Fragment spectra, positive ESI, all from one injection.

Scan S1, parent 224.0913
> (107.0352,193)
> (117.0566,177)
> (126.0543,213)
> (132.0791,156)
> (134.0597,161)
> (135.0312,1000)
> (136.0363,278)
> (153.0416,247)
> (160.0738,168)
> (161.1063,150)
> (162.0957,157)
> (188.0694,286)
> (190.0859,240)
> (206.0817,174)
Ion C11H14NO4+, likely [M+H]+ of C11H13NO4; structure open. Retention 69 s.
Peak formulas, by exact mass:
- 206.0817 C11H12NO3+ (H2O lost)
- 188.0694 C11H10NO2+ (2 H2O lost)
- 160.0738 C10H10NO+ (CH2O2 + H2O lost)
- 134.0597 C8H8NO+ (C3H6O3 lost)
- 132.0791 C9H10N+ (C2H4O4 lost)
- 126.0543 C6H8NO2+ (C5H6O2 lost)
- 107.0352 C3H7O4+

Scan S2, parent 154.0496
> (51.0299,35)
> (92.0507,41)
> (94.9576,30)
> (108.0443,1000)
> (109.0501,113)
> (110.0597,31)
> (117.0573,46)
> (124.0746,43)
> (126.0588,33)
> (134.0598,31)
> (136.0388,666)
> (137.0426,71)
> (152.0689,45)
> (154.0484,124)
Ion C7H8NO3+, likely [M+H]+ of C7H7NO3; structure open. Retention 65 s.
Peak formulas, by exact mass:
- 154.0484 precursor
- 136.0388 C7H6NO2+ (H2O lost)
- 108.0443 C6H6NO+ (CH2O2 lost)
- 92.0507 C6H6N+ (CH2O3 lost)
Possible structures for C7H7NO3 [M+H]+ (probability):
- 5-Aminosalicylic acid, Nc1ccc(O)c(C(=O)O)c1: 0.22
- O=C1C=CC(CO)=CC1=NO: 0.07
- 3-Hydroxyanthranilic acid, Nc1c(O)cccc1C(=O)O: 0.04
- 2-Amino-5-hydroxybenzoic acid, Nc1ccc(O)cc1C(=O)O: 0.04
- other: 0.63

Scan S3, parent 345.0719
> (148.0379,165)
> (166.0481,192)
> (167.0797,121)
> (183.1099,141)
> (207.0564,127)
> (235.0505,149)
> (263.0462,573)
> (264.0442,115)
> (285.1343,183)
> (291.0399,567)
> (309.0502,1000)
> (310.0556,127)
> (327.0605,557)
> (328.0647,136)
Ion C16H13N2O7+, likely [M+H]+ of C16H12N2O7; structure open. Retention 60 s.
Peak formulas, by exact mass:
- 327.0605 C16H11N2O6+ (H2O lost)
- 309.0502 C16H9N2O5+ (2 H2O lost)
- 207.0564 C13H7N2O+
- 166.0481 C8H8NO3+
- 148.0379 C8H6NO2+

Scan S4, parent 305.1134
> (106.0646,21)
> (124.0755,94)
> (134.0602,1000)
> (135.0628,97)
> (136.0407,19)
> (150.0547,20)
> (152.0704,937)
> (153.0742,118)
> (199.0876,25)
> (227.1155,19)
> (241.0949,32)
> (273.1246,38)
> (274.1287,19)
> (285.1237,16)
Ion C15H17N2O5+, likely [M+H]+ of C15H16N2O5; structure open. Retention 82 s.
Peak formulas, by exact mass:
- 152.0704 C8H10NO2+
- 134.0602 C8H8NO+
- 124.0755 C7H10NO+

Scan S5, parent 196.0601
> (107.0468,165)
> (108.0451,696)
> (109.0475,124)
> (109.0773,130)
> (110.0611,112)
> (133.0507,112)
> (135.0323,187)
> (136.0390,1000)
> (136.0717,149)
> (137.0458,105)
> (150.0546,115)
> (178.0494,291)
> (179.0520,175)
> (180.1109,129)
The ion is C9H10NO4+. Retention 75 s.
Peak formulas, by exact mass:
- 178.0494 C9H8NO3+ (H2O lost)
- 150.0546 C8H8NO2+ (CH2O2 lost)
- 136.0390 C7H6NO2+ (C2H4O2 lost)
- 110.0611 C6H8NO+ (C3H2O3 lost)
- 108.0451 C6H6NO+ (C3H4O3 lost)
Possible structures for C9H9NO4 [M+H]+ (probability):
- N-Acetyl Mesalazine, CC(=O)Nc1ccc(O)c(C(=O)O)c1: 0.35
- 4-acetamidosalicylic acid, CC(=O)Nc1ccc(C(=O)O)c(O)c1: 0.04
- other: 0.61

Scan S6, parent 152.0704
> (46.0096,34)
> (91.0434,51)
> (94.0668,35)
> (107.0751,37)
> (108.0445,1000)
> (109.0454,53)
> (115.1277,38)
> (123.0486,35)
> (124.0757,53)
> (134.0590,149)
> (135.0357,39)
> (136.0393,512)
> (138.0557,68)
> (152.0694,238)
The ion is C8H10NO2+. Retention 81 s.
Peak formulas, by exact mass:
- 152.0694 precursor
- 138.0557 C7H8NO2+ (CH2 lost)
- 136.0393 C7H6NO2+ (CH4 lost)
- 134.0590 C8H8NO+ (H2O lost)
- 124.0757 C7H10NO+ (CO lost)
- 108.0445 C6H6NO+ (C2H4O lost)

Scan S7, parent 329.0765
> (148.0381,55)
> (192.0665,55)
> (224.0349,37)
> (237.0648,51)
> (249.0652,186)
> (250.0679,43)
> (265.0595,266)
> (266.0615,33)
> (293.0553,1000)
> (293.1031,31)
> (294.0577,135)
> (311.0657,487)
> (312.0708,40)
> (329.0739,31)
Ion C16H13N2O6+, likely [M+H]+ of C16H12N2O6; structure open. Retention 45 s.
Peak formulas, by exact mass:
- 329.0739 precursor
- 311.0657 C16H11N2O5+ (H2O lost)
- 293.0553 C16H9N2O4+ (2 H2O lost)
- 265.0595 C15H9N2O3+ (CH2O2 + H2O lost)
- 249.0652 C15H9N2O2+ (CH4O4 lost)
- 237.0648 C14H9N2O2+ (C2H4O4 lost)
- 192.0665 C10H10NO3+
- 148.0381 C8H6NO2+
Possible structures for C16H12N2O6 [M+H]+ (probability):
- Actinocin, Cc1c2oc3c(C)ccc(C(=O)O)c3nc-2c(C(=O)O)c(N)c1=O: 0.11
- other: 0.89

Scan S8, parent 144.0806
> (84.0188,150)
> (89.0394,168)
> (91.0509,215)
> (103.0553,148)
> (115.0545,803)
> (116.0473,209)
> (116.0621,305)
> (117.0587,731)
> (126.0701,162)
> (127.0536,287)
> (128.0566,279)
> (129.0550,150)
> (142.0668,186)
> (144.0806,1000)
The ion is C10H10N+. Retention 81 s.
Peak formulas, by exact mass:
- 144.0806 precursor
- 127.0536 C10H7+ (NH3 lost)
- 115.0545 C9H7+ (CH3N lost)
- 103.0553 C8H7+ (C2H3N lost)
- 89.0394 C7H5+ (C3H5N lost)

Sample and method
Source: Homo sapiens
MS platform: maXis
Study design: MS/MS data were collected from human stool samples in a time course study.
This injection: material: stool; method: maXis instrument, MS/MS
Dataset: Human Stool Study from Human Stool
Accession: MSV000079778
